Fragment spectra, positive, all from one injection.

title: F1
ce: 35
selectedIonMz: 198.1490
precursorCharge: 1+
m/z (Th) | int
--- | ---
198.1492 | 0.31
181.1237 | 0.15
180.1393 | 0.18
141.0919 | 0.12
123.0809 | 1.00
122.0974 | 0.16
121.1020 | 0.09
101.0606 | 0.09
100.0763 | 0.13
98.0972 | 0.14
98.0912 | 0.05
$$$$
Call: Ion formula C11H20NO2+; adduct and structure open. Confidence 1.00. tR 31 s.
Annotated peaks: 98.0972 C6H12N+; 100.0763 C5H10NO+ loss of C6H10O; 101.0606 C5H9O2+ loss of C6H11N; 121.1020 C9H13+ loss of C2H7NO2; 122.0974 C8H12N+ loss of C3H8O2; 123.0809 C8H11O+ loss of C3H9NO; 141.0919 C8H13O2+ loss of C3H7N; 180.1393 C11H18NO+ loss of H2O; 181.1237 C11H17O2+ loss of NH3; 198.1492 precursor

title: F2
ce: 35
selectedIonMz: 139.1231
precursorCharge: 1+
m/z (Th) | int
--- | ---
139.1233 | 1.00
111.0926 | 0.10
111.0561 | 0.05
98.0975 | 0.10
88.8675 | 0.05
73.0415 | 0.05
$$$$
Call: Ion formula C8H15N2+; adduct and structure open. Confidence 0.92. tR 31 s.
Annotated peaks: 98.0975 C6H12N+ loss of C2H3N; 111.0926 C6H11N2+ loss of C2H4; 139.1233 precursor

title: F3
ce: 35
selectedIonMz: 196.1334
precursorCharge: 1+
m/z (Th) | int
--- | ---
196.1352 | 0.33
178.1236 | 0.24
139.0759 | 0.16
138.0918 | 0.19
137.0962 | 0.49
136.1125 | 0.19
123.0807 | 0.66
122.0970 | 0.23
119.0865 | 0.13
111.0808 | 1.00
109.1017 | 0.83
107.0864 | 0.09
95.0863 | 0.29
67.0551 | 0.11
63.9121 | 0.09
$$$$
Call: Ion formula C11H18NO2+; adduct and structure open. Confidence 0.98. tR 34 s.
Annotated peaks: 67.0551 C5H7+; 95.0863 C7H11+; 107.0864 C8H11+ loss of C3H7NO2; 109.1017 C8H13+ loss of C3H5NO2; 111.0808 C7H11O+ loss of C4H7NO; 119.0865 C9H11+ loss of C2H7NO2; 122.0970 C8H12N+ loss of C3H6O2; 123.0807 C8H11O+ loss of C3H7NO; 136.1125 C9H14N+ loss of C2H4O2; 137.0962 C9H13O+ loss of C2H5NO; 138.0918 C8H12NO+ loss of C3H6O; 139.0759 C8H11O2+ loss of C3H7N; 178.1236 C11H16NO+ loss of H2O; 196.1352 precursor

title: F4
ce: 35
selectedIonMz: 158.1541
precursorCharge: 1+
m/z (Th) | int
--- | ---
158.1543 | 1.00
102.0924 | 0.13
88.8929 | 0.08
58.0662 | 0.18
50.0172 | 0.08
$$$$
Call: Ion formula C9H20NO+; adduct and structure open. Confidence 0.94. tR 38 s.
Candidates for C9H19NO [M+H]+, with the chance of each: 27% 2,2,6,6-Tetramethyl-4-piperidinol, CC1(C)CC(O)CC(C)(C)N1; 4% 2-ethyl-4,4,6-trimethyl-1,3-oxazinane, CCC1NC(C)(C)CC(C)O1; 69% not listed
Annotated peaks: 58.0662 C3H8N+; 102.0924 C5H12NO+ loss of C4H8; 158.1543 precursor

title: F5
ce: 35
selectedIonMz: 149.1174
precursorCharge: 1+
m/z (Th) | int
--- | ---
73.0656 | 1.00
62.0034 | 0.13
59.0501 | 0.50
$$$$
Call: Ion formula C7H17O3+; adduct and structure open. Confidence 0.99. tR 44 s.
Candidates for C7H16O3 [M+H]+, with the chance of each: 17% 1-(1-methoxypropan-2-yloxy)propan-2-ol, COCC(C)OCC(C)O; 3% 3-(3-methoxypropoxy)propan-1-ol, COCCCOCCCO; 80% not listed
Annotated peaks: 59.0501 C3H7O+ loss of C4H10O2; 73.0656 C4H9O+ loss of C3H8O2

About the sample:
Organism or sample type: Mus musculus
Mass spectrometer: Thermo Q Exactive Orbitrap
Treatment: IL-2 and IL-15 stimulation
Material: primary NK cells from spleen
Data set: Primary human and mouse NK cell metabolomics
